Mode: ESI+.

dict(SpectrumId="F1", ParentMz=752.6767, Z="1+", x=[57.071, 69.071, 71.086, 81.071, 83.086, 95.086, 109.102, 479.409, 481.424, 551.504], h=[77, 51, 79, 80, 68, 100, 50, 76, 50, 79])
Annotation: Ion formula C46H90NO6+; adduct and structure open. Likely class: Glycerolipids. Confidence 1.00. Eluted at 17.8 min.
Assigned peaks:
  57.071: C4H9+
  69.071: C5H9+
  71.086: C5H11+
  81.071: C6H9+
  83.086: C6H11+
  95.086: C7H11+
  109.102: C8H13+
  551.504: C35H67O4+

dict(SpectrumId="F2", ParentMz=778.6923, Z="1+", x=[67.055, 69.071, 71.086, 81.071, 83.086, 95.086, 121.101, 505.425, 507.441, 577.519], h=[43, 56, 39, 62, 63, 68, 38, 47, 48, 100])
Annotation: Lipid: TG 45:2 (C48H88O6, [M+NH4]+). Eluted at 17.8 min.
Assigned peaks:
  67.055: C5H7+
  69.071: C5H9+
  71.086: C5H11+
  81.071: C6H9+
  83.086: C6H11+
  95.086: C7H11+
  121.101: C9H13+
  505.425: C32H57O4+
  507.441: C32H59O4+
  577.519: C37H69O4+

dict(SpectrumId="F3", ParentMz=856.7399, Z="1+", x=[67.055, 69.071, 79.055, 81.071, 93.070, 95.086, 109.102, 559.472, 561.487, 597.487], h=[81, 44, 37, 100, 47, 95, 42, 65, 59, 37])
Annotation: Level 3: TG 51:5 | C54H94O6 | [M+NH4]+. Eluted at 17.8 min.
Assigned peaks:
  67.055: C5H7+
  69.071: C5H9+
  79.055: C6H7+
  81.071: C6H9+
  93.070: C7H9+
  95.086: C7H11+
  109.102: C8H13+
  559.472: C36H63O4+

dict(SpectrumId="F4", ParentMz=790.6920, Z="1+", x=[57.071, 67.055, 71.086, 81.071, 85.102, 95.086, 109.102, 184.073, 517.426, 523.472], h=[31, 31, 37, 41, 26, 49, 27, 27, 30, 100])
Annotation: triacylglycerol; TG 46:3; C49H88O6; [M+NH4]+. Eluted at 17.8 min.
Assigned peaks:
  57.071: C4H9+
  67.055: C5H7+
  71.086: C5H11+
  81.071: C6H9+
  85.102: C6H13+
  95.086: C7H11+
  109.102: C8H13+
  517.426: C33H57O4+
  523.472: C33H63O4+

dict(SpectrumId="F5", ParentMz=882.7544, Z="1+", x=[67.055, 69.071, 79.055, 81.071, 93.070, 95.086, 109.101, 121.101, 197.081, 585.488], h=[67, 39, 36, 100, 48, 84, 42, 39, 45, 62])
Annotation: Lipid: TG 53:6 (C56H96O6, [M+NH4]+). Eluted at 17.8 min.
Assigned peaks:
  67.055: C5H7+
  69.071: C5H9+
  79.055: C6H7+
  81.071: C6H9+
  93.070: C7H9+
  95.086: C7H11+
  109.101: C8H13+
  121.101: C9H13+
  197.081: C10H13O4+

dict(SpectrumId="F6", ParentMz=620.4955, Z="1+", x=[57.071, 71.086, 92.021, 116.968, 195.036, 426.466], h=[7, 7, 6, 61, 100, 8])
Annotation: No confident match or formula. Eluted at 17.8 min.

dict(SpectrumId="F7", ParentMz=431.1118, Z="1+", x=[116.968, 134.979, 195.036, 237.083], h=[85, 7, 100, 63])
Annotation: No confident match or formula. Eluted at 17.9 min.

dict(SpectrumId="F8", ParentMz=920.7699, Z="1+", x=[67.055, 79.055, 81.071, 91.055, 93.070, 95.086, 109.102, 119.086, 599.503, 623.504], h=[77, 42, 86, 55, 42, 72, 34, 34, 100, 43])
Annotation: Lipid: TG 56:8 (C59H98O6, [M+NH4]+). Eluted at 17.9 min.
Assigned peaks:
  67.055: C5H7+
  79.055: C6H7+
  81.071: C6H9+
  91.055: C7H7+
  93.070: C7H9+
  95.086: C7H11+
  109.102: C8H13+
  119.086: C9H11+
  599.503: C39H67O4+
  623.504: C41H67O4+

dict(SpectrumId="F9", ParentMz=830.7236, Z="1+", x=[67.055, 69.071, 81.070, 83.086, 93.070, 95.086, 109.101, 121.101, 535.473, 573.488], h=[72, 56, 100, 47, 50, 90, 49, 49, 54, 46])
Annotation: triacylglycerol; TG 49:4; C52H92O6; [M+NH4]+. Eluted at 17.9 min.
Assigned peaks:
  67.055: C5H7+
  69.071: C5H9+
  81.070: C6H9+
  83.086: C6H11+
  93.070: C7H9+
  95.086: C7H11+
  109.101: C8H13+
  121.101: C9H13+
  535.473: C34H63O4+
  573.488: C37H65O4+

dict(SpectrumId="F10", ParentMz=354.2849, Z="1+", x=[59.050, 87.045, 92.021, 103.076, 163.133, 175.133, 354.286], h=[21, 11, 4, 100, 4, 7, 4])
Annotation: Likely formula C17H36O6 ([M+NH4]+, ion C17H40NO6+). Likely class: Organooxygen compounds. Confidence 0.95. Eluted at 17.9 min.
Chance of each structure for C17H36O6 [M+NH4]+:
  CCCCOCCOCCOCOCCOCCOCCCC, p=0.42
  not listed, p=0.58
Assigned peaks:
  59.050: C3H7O+
  87.045: C4H7O2+
  103.076: C5H11O2+
  163.133: C8H19O3+
  175.133: C9H19O3+
  354.286: precursor

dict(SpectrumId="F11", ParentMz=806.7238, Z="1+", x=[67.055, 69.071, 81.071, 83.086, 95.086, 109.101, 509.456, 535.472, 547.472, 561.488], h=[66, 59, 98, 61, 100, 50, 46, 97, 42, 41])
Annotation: triacylglycerol; TG 47:2; C50H92O6; [M+NH4]+. Eluted at 18.0 min.
Assigned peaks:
  67.055: C5H7+
  69.071: C5H9+
  81.071: C6H9+
  83.086: C6H11+
  95.086: C7H11+
  109.101: C8H13+

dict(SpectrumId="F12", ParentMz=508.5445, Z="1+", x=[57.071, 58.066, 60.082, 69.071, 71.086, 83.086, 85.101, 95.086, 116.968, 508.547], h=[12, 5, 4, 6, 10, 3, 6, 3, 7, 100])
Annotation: Ion formula C34H70NO+; adduct and structure open. Confidence 0.93. Eluted at 18.0 min.
Assigned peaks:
  57.071: C4H9+
  58.066: C3H8N+
  60.082: C3H10N+
  69.071: C5H9+
  71.086: C5H11+
  83.086: C6H11+
  85.101: C6H13+
  95.086: C7H11+
  508.547: precursor

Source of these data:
Species: Homo sapiens
Mass spectrometer: Q-Exactive MS
Study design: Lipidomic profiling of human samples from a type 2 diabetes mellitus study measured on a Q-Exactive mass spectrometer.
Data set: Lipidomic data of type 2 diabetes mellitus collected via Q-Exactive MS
